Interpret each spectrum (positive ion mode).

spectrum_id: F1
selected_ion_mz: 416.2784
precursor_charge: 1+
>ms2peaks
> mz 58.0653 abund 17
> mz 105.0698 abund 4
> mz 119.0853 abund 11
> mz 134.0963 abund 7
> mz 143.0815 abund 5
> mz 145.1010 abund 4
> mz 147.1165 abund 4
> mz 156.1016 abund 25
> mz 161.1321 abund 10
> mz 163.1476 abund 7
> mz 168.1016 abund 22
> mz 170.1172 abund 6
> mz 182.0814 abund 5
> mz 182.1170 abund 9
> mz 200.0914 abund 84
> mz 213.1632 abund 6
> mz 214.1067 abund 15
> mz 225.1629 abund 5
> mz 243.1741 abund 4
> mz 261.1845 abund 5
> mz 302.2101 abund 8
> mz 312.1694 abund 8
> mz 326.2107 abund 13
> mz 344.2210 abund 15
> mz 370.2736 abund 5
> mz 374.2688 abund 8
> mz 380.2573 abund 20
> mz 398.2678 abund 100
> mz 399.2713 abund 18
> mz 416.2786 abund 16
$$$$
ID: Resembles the [M+H]+ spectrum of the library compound (CCC(C)c1c(O)c(C(=O)C2C3C(C)CC(C)CC3C=CC2C2(C)OC2C)c(O)n1C, m/z 430.2952); the precursor differs by -CH2. Formula C25H37NO4, [M+H]+. Probably one CH2 fewer (demethylated form or lower homolog); the site is not known. The scaffold is a hypothesis. Observed at 9.5 min.
Assigned peaks: 105.0698 = C8H9+; 119.0853 = C9H11+; 145.1010 = C11H13+; 147.1165 = C11H15+; 156.1016 = C8H14NO2+; 161.1321 = C12H17+; 163.1476 = C12H19+; 168.1016 = C9H14NO2+; 170.1172 = C9H16NO2+; 182.0814 = C9H12NO3+; 182.1170 = C10H16NO2+; 200.0914 = C9H14NO4+; 213.1632 = C16H21+; 214.1067 = C10H16NO4+; 225.1629 = C17H21+; 243.1741 = C17H23O+; 261.1845 = C17H25O2+; 302.2101 = C19H28NO2+; 326.2107 = C21H28NO2+; 344.2210 = C21H30NO3+; 370.2736 = C24H36NO2+; 374.2688 = C23H36NO3+; 380.2573 = C25H34NO2+; 398.2678 = C25H36NO3+; 416.2786 = C25H38NO4+ (precursor)

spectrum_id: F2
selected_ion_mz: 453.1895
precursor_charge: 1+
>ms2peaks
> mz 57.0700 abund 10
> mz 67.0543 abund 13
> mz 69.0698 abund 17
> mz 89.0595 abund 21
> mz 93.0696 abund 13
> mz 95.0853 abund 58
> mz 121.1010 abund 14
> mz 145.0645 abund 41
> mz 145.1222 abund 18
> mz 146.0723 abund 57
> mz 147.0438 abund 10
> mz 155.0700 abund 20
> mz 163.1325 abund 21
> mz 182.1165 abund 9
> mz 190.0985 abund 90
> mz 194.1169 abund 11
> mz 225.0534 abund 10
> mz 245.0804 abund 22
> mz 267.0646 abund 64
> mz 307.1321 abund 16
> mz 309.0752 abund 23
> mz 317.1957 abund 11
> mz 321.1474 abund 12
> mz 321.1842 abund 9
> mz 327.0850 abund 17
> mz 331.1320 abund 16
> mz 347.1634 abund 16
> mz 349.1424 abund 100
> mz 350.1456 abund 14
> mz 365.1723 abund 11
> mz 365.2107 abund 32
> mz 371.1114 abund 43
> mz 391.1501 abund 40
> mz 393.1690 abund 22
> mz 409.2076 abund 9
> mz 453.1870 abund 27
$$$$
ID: Tentative composition C26H29O7+. Observed at 9.5 min.
Assigned peaks: 57.0700 = C4H9+; 67.0543 = C5H7+; 69.0698 = C5H9+; 93.0696 = C7H9+; 95.0853 = C7H11+; 121.1010 = C9H13+; 145.0645 = C10H9O+; 145.1222 = C8H17O2+; 146.0723 = C10H10O+•; 147.0438 = C9H7O2+; 155.0700 = C8H11O3+; 163.1325 = C8H19O3+; 190.0985 = C12H14O2+•; 225.0534 = C14H9O3+; 245.0804 = C14H13O4+; 267.0646 = C16H11O4+; 307.1321 = C20H19O3+; 309.0752 = C18H13O5+; 321.1474 = C21H21O3+; 321.1842 = C22H25O2+; 327.0850 = C18H15O6+; 331.1320 = C22H19O3+; 347.1634 = C23H23O3+; 349.1424 = C22H21O4+; 365.2107 = C24H29O3+; 371.1114 = C20H19O7+; 393.1690 = C24H25O5+; 453.1870 = C26H29O7+ (precursor)

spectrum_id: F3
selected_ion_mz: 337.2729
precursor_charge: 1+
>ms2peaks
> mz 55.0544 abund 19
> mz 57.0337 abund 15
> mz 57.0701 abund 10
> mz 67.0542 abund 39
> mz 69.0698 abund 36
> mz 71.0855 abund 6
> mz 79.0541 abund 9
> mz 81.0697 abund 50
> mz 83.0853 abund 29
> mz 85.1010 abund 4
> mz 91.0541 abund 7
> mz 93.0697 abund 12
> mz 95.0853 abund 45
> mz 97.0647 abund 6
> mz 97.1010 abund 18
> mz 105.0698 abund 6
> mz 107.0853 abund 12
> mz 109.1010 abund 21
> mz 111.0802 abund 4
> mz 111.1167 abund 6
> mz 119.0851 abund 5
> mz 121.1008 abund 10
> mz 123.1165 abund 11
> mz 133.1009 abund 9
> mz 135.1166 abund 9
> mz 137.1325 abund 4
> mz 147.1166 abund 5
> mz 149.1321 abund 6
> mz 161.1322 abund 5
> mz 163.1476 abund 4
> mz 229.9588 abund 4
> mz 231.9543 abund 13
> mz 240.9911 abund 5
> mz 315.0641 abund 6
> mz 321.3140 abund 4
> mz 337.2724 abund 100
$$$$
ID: Composition C21H37O3+; not identified further. Possibly formed in the source. Observed at 9.5 min.
Assigned peaks: 55.0544 = C4H7+; 57.0337 = C3H5O+; 57.0701 = C4H9+; 67.0542 = C5H7+; 69.0698 = C5H9+; 71.0855 = C5H11+; 79.0541 = C6H7+; 81.0697 = C6H9+; 83.0853 = C6H11+; 85.1010 = C6H13+; 91.0541 = C7H7+; 93.0697 = C7H9+; 95.0853 = C7H11+; 97.0647 = C6H9O+; 97.1010 = C7H13+; 105.0698 = C8H9+; 107.0853 = C8H11+; 109.1010 = C8H13+; 111.0802 = C7H11O+; 111.1167 = C8H15+; 119.0851 = C9H11+; 121.1008 = C9H13+; 123.1165 = C9H15+; 133.1009 = C10H13+; 135.1166 = C10H15+; 137.1325 = C10H17+; 147.1166 = C11H15+; 149.1321 = C11H17+; 161.1322 = C12H17+; 163.1476 = C12H19+; 337.2724 = C21H37O3+ (precursor)

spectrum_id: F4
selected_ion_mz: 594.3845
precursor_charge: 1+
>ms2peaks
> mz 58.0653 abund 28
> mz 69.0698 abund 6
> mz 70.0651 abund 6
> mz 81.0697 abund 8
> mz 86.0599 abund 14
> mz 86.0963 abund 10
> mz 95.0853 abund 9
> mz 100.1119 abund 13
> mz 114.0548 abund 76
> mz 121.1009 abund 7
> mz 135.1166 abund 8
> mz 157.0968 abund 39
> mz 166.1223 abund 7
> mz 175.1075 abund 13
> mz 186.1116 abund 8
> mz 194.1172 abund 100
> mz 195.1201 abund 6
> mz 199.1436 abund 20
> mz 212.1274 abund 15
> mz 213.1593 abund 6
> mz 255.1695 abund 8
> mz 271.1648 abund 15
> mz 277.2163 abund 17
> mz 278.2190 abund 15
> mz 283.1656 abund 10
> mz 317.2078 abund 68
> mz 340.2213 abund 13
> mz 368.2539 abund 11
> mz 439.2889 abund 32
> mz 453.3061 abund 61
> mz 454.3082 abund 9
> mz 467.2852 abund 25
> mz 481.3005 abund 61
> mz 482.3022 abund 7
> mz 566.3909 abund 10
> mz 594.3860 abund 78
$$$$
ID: Likely formula C30H51N5O7 ([M+H]+, ion C30H52N5O7+). Class: Peptidomimetics. Observed at 9.5 min.
Assigned peaks: 58.0653 = C3H8N+; 69.0698 = C5H9+; 70.0651 = C4H8N+; 81.0697 = C6H9+; 86.0599 = C4H8NO+; 86.0963 = C5H12N+; 95.0853 = C7H11+; 100.1119 = C6H14N+; 114.0548 = C5H8NO2+; 121.1009 = C9H13+; 135.1166 = C10H15+; 157.0968 = C7H13N2O2+; 166.1223 = C10H16NO+; 175.1075 = C7H15N2O3+; 186.1116 = C9H16NO3+; 194.1172 = C11H16NO2+; 199.1436 = C10H19N2O2+; 212.1274 = C11H18NO3+; 213.1593 = C11H21N2O2+; 255.1695 = C13H23N2O3+; 271.1648 = C13H23N2O4+; 277.2163 = C18H29O2+; 283.1656 = C14H23N2O4+; 340.2213 = C17H30N3O4+; 368.2539 = C19H34N3O4+; 439.2889 = C22H39N4O5+; 453.3061 = C23H41N4O5+; 467.2852 = C23H39N4O6+; 481.3005 = C24H41N4O6+; 566.3909 = C29H52N5O6+; 594.3860 = C30H52N5O7+ (precursor)
Structure candidates for C30H51N5O7 [M+H]+, most likely first: Destruxin B, CCC(C)C1N=C(O)C2CCCN2C(=O)C(CC(C)C)OC(=O)CCN=C(O)C(C)N(C)C(=O)C(C(C)C)N(C)C1=O: 0.10; Bursaphelocide-B, CCC(C)C1N=C(O)C2CCCN2C(=O)C(C(C)CC)OC(=O)CCN=C(O)C(C)N(C)C(=O)C(C(C)C)N(C)C1=O: 0.05; other: 0.85

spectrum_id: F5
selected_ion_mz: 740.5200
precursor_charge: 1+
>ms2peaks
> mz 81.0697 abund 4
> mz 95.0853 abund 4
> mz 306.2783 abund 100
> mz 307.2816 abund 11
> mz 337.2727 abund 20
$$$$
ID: [M+H]+ of C41H74NO8P: LNAPE 18:2/N-18:2, CCCCCC=CCC=CCCCCCCCC(=O)NCCOP(=O)(O)OCC(O)COC(=O)CCCCCCCC=CCC=CCCCCC, or an isomer much like it. Class: Glycerophospholipids. Observed at 9.5 min.
Assigned peaks: 81.0697 = C6H9+; 95.0853 = C7H11+; 306.2783 = C20H36NO+; 337.2727 = C21H37O3+
Structure candidates for C41H74NO8P [M+H]+, most likely first: LNAPE 18:2/N-18:2, CCCCCC=CCC=CCCCCCCCC(=O)NCCOP(=O)(O)OCC(O)COC(=O)CCCCCCCC=CCC=CCCCCC: 0.46; other: 0.54

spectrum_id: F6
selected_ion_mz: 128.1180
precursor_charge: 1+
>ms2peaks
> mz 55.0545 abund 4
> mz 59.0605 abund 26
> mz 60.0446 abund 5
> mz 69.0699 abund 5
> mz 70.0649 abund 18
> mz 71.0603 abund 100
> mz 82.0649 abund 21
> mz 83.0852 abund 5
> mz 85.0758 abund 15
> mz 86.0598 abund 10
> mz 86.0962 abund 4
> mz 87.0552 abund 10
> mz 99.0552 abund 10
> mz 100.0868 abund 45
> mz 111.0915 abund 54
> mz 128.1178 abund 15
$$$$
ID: Likely formula C6H13N3 ([M+H]+, ion C6H14N3+). Observed at 9.5 min.
Assigned peaks: 55.0545 = C4H7+; 59.0605 = C2H7N2+; 69.0699 = C5H9+; 70.0649 = C4H8N+; 71.0603 = C3H7N2+; 82.0649 = C5H8N+; 85.0758 = C4H9N2+; 86.0962 = C5H12N+; 100.0868 = C4H10N3+; 111.0915 = C6H11N2+; 128.1178 = C6H14N3+ (precursor)

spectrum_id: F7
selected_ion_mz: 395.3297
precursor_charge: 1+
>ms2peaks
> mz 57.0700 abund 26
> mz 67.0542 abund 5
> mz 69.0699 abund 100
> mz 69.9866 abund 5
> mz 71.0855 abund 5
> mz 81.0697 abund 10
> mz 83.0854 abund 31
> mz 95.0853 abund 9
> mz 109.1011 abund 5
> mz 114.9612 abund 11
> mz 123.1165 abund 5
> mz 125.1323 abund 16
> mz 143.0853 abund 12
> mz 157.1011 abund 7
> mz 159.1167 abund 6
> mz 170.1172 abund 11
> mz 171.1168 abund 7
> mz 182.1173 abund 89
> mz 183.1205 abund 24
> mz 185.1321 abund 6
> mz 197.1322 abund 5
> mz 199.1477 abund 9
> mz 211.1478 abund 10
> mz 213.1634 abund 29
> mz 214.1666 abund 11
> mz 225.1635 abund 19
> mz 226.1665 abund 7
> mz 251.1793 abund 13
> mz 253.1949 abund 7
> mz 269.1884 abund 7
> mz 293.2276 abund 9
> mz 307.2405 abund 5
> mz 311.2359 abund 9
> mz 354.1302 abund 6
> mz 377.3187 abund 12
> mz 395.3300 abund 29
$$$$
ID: Composition C28H43O+; not identified further. Observed at 9.5 min.
Assigned peaks: 57.0700 = C4H9+; 67.0542 = C5H7+; 69.0699 = C5H9+; 71.0855 = C5H11+; 81.0697 = C6H9+; 83.0854 = C6H11+; 95.0853 = C7H11+; 109.1011 = C8H13+; 123.1165 = C9H15+; 125.1323 = C9H17+; 143.0853 = C11H11+; 157.1011 = C12H13+; 159.1167 = C12H15+; 171.1168 = C13H15+; 185.1321 = C14H17+; 197.1322 = C15H17+; 199.1477 = C15H19+; 211.1478 = C16H19+; 213.1634 = C16H21+; 225.1635 = C17H21+; 251.1793 = C19H23+; 253.1949 = C19H25+; 307.2405 = C23H31+; 311.2359 = C22H31O+; 377.3187 = C28H41+; 395.3300 = C28H43O+ (precursor)
Structure candidates for C28H42O [M+H]+, most likely first: CC(C)C(C)C=CC(C)C1CC=C2C3=C(CCC21C)C1(C)CCC(O)CC1=CC3: 0.31; other: 0.69

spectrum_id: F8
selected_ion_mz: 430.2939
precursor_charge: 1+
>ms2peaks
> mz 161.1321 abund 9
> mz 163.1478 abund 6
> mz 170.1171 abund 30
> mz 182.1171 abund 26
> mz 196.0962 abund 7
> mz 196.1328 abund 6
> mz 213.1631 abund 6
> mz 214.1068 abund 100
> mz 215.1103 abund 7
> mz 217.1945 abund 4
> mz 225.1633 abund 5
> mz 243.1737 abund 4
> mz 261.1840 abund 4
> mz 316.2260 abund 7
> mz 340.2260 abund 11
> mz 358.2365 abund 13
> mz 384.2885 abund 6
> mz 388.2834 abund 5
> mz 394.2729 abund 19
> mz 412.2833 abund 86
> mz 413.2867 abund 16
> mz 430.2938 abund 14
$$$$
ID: Level 2: C26H39NO4 | [M+H]+ | CCC(C)c1c(O)c(C(=O)C2C3C(C)CC(C)CC3C=CC2C2(C)OC2C)c(O)n1C. Observed at 9.5 min.
Assigned peaks: 161.1321 = C12H17+; 163.1478 = C12H19+; 170.1171 = C9H16NO2+; 182.1171 = C10H16NO2+; 196.0962 = C10H14NO3+; 196.1328 = C11H18NO2+; 213.1631 = C16H21+; 214.1068 = C10H16NO4+; 217.1945 = C16H25+; 225.1633 = C17H21+; 243.1737 = C17H23O+; 261.1840 = C17H25O2+; 316.2260 = C20H30NO2+; 340.2260 = C22H30NO2+; 358.2365 = C22H32NO3+; 384.2885 = C25H38NO2+; 388.2834 = C24H38NO3+; 394.2729 = C26H36NO2+; 412.2833 = C26H38NO3+; 430.2938 = C26H40NO4+ (precursor)

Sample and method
Species named by the depositors: Alternaria
Mass spectrometer: Q Exactive
Study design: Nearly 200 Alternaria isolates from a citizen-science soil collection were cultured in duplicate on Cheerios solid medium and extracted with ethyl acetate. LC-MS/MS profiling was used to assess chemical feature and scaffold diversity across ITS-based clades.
Extract: ethyl acetate
Method: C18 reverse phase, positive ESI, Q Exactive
Title: Chemical and Genetic Fungal Diversity
Accession: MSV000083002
